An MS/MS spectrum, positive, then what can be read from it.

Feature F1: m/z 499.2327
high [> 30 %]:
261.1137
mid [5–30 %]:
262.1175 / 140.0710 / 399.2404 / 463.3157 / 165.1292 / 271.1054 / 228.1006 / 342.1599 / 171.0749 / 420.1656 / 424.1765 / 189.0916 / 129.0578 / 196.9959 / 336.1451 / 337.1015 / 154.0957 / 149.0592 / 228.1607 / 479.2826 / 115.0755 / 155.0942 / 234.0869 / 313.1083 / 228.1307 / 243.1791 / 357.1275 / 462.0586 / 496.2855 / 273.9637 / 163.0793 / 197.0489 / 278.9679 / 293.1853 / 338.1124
C26H36NaO8+; most likely C13H18O4 as [2M+Na]+. No structure assigned. Class: Benzene and substituted derivatives. Another ion of the same compound would help confirm this. It comes off at 3.9 min.

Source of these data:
Organism: Homo sapiens
Mass spectrometer: maXis
Preparation in this study: Swab samples, reversed-phase C18 column, positive ion mode LC-MS on a maXis qTOF instrument.
Material: skin swab, foot
Method: C18 column, positive mode, maXis
Dataset: Surferbiome Morocco
